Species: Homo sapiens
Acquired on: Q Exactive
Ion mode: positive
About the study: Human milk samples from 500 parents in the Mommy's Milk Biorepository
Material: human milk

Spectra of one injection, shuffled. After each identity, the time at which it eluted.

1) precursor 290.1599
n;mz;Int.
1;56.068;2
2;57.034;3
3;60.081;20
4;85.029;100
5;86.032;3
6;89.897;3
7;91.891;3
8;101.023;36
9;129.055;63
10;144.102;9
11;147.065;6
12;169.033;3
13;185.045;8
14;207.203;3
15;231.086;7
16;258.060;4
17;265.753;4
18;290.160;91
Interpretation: Peaks explained: 231.086 C10H15O6+, 144.102 C7H14NO2+, 129.055 C6H9O3+, 101.023 C4H5O3+, 85.029 C4H5O2+, 60.081 C3H10N+. acylcarnitine; CAR 6:1;O2; C13H23NO6; [M+H]+. Retention time: 54 s.

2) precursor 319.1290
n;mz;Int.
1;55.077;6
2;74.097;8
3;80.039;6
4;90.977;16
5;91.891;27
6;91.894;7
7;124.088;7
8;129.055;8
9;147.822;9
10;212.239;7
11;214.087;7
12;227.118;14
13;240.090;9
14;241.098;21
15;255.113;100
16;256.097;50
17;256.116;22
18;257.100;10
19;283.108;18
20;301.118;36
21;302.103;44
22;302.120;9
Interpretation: Assigned ions: 302.103 C16H16NO5+, 256.097 C15H14NO3+, 255.113 C15H15N2O2+. C16H19N2O5+; most likely C16H18N2O5 as [M+H]+. No structure assigned. Estimated probability 0.86. Retention time: 168 s.
Structure candidates for C16H18N2O5 [M+H]+, most likely first: 0.16 C=CC1=C(C)C(=O)NC1=CC1(O)NC(=O)C(CCC(=O)O)=C1C; 0.15 C=CC1=C(C)C(=O)NC1(O)C=C1NC(=O)C(CCC(=O)O)=C1C; 0.12 C=CC1=C(C)C(O)(C=C2NC(=O)C(CCC(=O)O)=C2C)NC1=O; 0.12 C=CC1=C(C)C(=CC2(O)NC(=O)C(CCC(=O)O)=C2C)NC1=O; 0.45 other

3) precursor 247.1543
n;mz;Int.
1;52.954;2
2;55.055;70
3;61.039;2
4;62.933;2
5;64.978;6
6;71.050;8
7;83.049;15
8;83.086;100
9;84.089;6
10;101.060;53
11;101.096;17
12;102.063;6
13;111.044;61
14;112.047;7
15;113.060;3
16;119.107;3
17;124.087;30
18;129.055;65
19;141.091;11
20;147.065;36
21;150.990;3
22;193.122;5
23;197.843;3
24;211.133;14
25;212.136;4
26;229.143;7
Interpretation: Fragments: 129.055 C6H9O3+, 83.086 C6H11+, 55.055 C4H7+. C12H23O5+; most likely C12H22O5 as [M+H]+. No structure assigned. Estimated probability 0.97. Retention time: 181 s.
Structure candidates for C12H22O5 [M+H]+, most likely first: 0.06 6-(3-hydroxyhexoxy)-6-oxohexanoic acid, CCCC(O)CCOC(=O)CCCCC(=O)O; 0.06 6-(4-hydroxyhexoxy)-6-oxohexanoic acid, CCC(O)CCCOC(=O)CCCCC(=O)O; 0.05 6-(6-hydroxyhexoxy)-6-oxohexanoic acid, O=C(O)CCCCC(=O)OCCCCCCO (in silico); 0.05 6-(5-hydroxyhexoxy)-6-oxohexanoic acid, CC(O)CCCCOC(=O)CCCCC(=O)O; 0.78 other

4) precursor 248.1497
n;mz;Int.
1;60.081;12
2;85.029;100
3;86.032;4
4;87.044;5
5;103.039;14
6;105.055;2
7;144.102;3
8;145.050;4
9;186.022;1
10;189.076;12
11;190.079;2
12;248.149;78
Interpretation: Fragment formulas: 103.039 C4H7O3+, 85.029 C4H5O2+, 60.081 C3H10N+. CAR 4:0;O, C11H21NO5, [M+H]+ (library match). The places of the oxygens and of any double bond are not determined. (acylcarnitine). Retention time: 20 s.

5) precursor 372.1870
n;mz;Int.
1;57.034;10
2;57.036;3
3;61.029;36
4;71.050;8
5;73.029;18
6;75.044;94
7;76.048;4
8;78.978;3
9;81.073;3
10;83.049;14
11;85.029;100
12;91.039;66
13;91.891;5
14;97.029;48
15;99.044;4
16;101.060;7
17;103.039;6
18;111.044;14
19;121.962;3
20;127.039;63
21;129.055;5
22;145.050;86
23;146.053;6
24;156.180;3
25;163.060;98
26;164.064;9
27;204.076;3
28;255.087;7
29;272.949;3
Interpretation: Main product ions: 163.060 C6H11O5+, 145.050 C6H9O4+, 85.029 C4H5O2+, 75.044 C3H7O2+. C14H30NO10+; most likely C14H26O10 as [M+NH4]+. No structure assigned. Class: Organooxygen compounds. Estimated probability 0.99. Retention time: 29 s.

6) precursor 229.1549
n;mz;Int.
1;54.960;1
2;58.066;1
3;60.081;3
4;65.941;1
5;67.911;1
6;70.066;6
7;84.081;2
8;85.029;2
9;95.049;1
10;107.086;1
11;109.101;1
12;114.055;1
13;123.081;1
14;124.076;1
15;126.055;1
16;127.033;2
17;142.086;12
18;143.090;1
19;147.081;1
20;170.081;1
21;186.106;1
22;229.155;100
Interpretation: The ion is C11H21N2O3+. Class: Carboxylic acids and derivatives. Estimated probability 1.00. Retention time: 22 s.
Structure candidates for C11H20N2O3 [M]+, most likely first: 0.27 Tmap, CC(C(=O)N1CCCC1C(=O)[O-])[N+](C)(C)C; 0.73 other
